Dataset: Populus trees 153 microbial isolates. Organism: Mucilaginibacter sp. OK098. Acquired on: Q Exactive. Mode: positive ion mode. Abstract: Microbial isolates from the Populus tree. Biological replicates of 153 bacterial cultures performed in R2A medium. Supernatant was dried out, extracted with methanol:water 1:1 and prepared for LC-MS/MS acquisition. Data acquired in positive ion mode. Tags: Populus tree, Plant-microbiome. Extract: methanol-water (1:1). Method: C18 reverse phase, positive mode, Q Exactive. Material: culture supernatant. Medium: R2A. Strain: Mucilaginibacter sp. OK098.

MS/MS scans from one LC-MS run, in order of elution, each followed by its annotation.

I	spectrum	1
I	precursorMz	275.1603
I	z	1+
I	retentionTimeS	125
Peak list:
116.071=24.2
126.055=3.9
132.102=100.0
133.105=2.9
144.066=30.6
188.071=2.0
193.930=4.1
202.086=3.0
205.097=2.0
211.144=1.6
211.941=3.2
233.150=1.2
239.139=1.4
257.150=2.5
Fragment formulas: 144.066 C6H10NO3+, 132.102 C6H14NO2+. Ion C12H23N2O5+, likely [M+H]+ of C12H22N2O5; structure open. Class: Carboxylic acids and derivatives.

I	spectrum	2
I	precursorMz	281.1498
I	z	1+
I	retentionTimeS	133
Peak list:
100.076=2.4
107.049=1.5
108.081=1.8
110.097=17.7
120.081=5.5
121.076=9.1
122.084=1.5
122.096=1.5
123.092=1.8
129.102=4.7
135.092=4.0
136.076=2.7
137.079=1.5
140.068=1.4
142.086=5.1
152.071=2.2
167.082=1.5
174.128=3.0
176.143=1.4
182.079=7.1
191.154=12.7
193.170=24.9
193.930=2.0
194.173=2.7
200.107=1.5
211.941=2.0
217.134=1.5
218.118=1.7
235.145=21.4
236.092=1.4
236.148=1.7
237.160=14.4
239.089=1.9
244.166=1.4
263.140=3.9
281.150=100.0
Main product ions: 237.160 C13H21N2O2+, 235.145 C13H19N2O2+, 193.170 C12H21N2+, 110.097 C7H12N+. Ion C14H21N2O4+, likely [M+H]+ of C14H20N2O4; structure open. Class: Carboxylic acids and derivatives.

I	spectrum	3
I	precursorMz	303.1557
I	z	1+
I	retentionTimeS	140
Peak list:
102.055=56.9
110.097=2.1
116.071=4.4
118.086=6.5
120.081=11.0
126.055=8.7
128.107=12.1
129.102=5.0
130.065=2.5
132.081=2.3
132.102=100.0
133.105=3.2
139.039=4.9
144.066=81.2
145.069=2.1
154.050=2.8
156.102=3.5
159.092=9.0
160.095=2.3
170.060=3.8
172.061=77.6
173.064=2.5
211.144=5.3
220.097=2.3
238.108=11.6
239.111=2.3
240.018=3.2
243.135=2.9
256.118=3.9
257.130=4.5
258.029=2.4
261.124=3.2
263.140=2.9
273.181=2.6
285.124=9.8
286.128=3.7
Ion C13H23N2O6+, likely [M+H]+ of C13H22N2O6; structure open.

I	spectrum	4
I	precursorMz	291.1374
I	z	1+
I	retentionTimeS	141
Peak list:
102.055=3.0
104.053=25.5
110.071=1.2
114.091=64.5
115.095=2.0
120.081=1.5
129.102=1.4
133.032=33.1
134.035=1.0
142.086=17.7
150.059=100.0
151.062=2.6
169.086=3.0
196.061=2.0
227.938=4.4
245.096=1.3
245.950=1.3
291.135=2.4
Ion C12H23N2O4S+, likely [M+H]+ of C12H22N2O4S; structure open. Class: Carboxylic acids and derivatives.
Structure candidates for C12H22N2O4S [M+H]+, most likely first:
0.13 CSCCC(NC(=O)C(NC(C)=O)C(C)C)C(=O)O (in silico)
0.87 none of these

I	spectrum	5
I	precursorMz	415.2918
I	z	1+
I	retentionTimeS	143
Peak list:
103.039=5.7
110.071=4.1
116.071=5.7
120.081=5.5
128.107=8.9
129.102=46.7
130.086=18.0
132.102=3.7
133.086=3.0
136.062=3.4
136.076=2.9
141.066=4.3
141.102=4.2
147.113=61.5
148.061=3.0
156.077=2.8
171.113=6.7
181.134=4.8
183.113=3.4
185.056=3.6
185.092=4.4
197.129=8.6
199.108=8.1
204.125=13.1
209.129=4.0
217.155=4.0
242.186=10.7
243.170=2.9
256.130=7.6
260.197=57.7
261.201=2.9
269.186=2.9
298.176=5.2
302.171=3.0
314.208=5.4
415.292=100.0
Ion C20H39N4O5+, likely [M+H]+ of C20H38N4O5; structure open. Class: Polypeptides.

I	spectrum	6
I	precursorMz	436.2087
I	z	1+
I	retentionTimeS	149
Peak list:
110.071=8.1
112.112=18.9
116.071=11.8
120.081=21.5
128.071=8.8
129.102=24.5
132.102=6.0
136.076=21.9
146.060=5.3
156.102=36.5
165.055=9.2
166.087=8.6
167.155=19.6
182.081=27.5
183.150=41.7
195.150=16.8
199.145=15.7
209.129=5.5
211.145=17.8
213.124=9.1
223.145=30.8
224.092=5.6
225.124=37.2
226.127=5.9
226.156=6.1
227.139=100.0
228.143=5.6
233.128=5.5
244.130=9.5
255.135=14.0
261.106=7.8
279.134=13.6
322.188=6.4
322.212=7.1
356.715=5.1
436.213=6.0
Peaks explained: 227.139 C11H19N2O3+, 225.124 C11H17N2O3+, 183.150 C10H19N2O+, 156.102 C8H14NO2+. Ion C21H30N3O7+, likely [M+H]+ of C21H29N3O7; structure open.

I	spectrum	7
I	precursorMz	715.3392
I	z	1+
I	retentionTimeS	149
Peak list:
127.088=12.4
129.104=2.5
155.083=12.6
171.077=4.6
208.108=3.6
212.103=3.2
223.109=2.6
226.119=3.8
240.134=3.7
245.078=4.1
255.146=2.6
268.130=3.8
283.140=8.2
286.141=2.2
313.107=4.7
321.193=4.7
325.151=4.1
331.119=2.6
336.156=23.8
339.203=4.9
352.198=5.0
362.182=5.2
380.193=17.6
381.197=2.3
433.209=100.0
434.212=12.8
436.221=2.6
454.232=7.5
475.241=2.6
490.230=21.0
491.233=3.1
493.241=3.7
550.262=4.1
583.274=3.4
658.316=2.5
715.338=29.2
Assigned ions: 490.230 C23H32N5O7+, 321.193 C16H25N4O3+, 313.107 C18H17O5+, 171.077 C7H11N2O3+. Ion C33H47N8O10+, likely [M+H]+ of C33H46N8O10; structure open. Class: Polypeptides.

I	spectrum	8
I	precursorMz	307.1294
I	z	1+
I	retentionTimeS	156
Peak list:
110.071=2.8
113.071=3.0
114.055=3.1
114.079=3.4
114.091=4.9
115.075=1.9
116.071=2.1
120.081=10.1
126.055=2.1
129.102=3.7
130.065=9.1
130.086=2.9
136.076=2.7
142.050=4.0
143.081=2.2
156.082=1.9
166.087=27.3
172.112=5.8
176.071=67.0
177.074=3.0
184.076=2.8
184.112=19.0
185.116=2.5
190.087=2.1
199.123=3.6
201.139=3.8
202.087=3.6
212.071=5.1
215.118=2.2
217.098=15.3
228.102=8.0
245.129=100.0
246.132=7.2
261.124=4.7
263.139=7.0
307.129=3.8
Main product ions: 245.129 C14H17N2O2+, 217.098 C12H13N2O2+, 184.112 C13H14N+, 176.071 C10H10NO2+, 166.087 C9H12NO2+, 120.081 C8H10N+. Ion C15H19N2O5+, likely [M+H]+ of C15H18N2O5; structure open.
Structure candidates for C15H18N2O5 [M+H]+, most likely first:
0.27 O=C(O)C(Cc1ccccc1)NC(=O)C1CCCN1C(=O)O
0.06 Carbobenzoxyglycyl-proline, O=C(NCC(=O)N1CCCC1C(=O)O)OCc1ccccc1
0.67 none of these

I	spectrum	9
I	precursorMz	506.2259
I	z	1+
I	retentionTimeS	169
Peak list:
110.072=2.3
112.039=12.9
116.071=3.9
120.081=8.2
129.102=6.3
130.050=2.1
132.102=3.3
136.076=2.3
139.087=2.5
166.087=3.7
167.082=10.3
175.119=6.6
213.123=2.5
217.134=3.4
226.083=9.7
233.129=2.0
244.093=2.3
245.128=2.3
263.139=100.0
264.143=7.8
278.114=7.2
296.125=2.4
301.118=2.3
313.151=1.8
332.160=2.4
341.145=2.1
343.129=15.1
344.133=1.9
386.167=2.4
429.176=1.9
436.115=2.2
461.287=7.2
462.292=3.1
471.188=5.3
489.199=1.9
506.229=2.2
Ion C23H32N5O8+, likely [M+H]+ of C23H31N5O8; structure open.
Structure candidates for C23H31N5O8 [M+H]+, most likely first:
0.16 CC(=O)NC(CO)C(=O)NC(CC(N)=O)C(=O)N1CCCC1C(=O)NC(Cc1ccccc1)C(=O)O (in silico)
0.84 none of these

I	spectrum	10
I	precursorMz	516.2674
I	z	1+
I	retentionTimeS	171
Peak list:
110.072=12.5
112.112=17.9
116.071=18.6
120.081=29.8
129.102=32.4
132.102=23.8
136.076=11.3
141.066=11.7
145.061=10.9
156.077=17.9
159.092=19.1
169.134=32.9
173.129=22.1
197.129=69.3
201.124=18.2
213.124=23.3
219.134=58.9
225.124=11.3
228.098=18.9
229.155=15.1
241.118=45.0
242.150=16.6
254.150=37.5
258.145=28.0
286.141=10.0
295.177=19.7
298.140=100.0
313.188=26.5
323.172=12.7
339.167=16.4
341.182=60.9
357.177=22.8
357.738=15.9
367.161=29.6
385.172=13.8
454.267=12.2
Ion C22H38N5O9+, likely [M+H]+ of C22H37N5O9; structure open. Class: Carboxylic acids and derivatives.

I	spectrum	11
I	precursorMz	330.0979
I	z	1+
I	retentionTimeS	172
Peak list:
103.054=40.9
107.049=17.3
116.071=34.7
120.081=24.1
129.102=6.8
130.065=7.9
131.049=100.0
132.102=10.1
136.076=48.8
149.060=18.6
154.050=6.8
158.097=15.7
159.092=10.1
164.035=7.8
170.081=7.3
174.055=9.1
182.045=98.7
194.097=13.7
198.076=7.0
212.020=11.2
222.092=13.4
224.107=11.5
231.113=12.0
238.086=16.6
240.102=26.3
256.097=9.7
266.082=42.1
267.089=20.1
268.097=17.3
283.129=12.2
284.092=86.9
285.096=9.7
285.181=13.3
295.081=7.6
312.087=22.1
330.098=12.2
Peaks explained: 284.092 C16H14NO4+, 266.082 C16H12NO3+, 182.045 C8H8NO4+, 136.076 C8H10NO+, 131.049 C9H7O+, 103.054 C8H7+. Ion C17H16NO6+, likely [M+H]+ of C17H15NO6; structure open.

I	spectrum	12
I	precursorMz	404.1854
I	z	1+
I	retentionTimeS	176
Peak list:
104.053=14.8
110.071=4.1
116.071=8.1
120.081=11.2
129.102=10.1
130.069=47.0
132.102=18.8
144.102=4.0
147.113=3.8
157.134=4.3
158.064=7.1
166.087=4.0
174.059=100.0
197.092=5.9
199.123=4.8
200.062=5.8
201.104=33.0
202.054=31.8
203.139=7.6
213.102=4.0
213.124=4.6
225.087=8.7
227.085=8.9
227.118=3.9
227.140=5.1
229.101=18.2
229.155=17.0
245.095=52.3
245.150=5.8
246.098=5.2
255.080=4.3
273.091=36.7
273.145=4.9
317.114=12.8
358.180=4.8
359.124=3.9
Ion C17H30N3O6S+, likely [M+H]+ of C17H29N3O6S; structure open. Class: Carboxylic acids and derivatives.

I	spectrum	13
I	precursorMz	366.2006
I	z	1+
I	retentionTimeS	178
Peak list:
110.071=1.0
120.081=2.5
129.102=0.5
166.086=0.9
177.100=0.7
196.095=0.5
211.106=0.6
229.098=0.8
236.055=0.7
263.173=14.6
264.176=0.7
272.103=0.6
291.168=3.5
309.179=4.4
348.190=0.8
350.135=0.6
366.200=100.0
Fragments: 309.179 C14H26N2NaO4+, 291.168 C14H24N2NaO3+, 263.173 C13H24N2NaO2+. Ion C16H29N3NaO5+, likely [M+Na]+ of C16H29N3O5; structure open. Class: Polypeptides.

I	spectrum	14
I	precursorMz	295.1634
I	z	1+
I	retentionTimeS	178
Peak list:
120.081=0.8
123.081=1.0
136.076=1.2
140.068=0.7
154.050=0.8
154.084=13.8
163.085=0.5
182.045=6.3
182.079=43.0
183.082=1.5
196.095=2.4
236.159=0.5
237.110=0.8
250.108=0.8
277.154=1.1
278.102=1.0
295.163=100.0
Fragment formulas: 196.095 C8H15NNaO3+, 182.079 C7H13NNaO3+, 154.084 C6H13NNaO2+. Ion C13H24N2NaO4+, likely [M+Na]+ of C13H24N2O4; structure open. Class: Carboxylic acids and derivatives.

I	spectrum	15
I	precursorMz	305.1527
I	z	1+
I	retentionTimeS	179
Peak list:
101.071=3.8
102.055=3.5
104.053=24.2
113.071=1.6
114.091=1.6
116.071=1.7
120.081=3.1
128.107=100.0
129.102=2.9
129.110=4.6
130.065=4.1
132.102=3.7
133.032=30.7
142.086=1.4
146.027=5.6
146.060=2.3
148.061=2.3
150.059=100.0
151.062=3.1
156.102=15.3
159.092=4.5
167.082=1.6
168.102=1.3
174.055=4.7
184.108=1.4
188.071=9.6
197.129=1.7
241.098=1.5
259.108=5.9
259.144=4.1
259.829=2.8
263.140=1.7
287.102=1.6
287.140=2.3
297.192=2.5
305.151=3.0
Ion C13H25N2O4S+, likely [M+H]+ of C13H24N2O4S; structure open. Class: Carboxylic acids and derivatives.

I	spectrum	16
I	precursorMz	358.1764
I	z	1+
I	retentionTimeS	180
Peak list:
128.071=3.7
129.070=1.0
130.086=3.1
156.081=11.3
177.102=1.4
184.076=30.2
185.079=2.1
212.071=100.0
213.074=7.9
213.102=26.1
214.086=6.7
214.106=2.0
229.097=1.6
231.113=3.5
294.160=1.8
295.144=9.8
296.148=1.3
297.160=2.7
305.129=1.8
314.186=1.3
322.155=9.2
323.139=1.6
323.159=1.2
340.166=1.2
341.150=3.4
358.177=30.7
Level 4: C19H23N3O4 | [M+H]+.

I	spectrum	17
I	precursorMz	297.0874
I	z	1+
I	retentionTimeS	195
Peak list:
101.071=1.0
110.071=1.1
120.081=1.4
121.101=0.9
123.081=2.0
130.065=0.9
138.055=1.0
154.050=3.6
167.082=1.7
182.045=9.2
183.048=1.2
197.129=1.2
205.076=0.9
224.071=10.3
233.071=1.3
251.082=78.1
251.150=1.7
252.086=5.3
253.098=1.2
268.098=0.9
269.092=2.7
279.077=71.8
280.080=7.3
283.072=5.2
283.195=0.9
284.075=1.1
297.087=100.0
Ion C16H13N2O4+, likely [M+H]+ of C16H12N2O4; structure open.

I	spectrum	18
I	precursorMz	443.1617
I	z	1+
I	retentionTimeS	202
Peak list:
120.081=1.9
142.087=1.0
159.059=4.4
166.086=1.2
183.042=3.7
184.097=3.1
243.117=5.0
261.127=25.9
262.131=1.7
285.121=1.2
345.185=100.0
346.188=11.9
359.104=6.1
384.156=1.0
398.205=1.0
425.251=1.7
Fragments: 345.185 C16H29N2O4S+, 261.127 C11H21N2O3S+. Ion C16H32N2O8PS+, likely [M+H]+ of C16H31N2O8PS; structure open. Class: Carboxylic acids and derivatives.
Structure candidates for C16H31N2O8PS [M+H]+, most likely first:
0.13 CCCCC(=O)SCCNC(=O)CCNC(=O)C(O)C(C)(C)COP(=O)(O)O (in silico)
0.06 CC(C)CC(=O)SCCNC(=O)CCNC(=O)C(O)C(C)(C)COP(=O)(O)O (in silico)
0.81 none of these
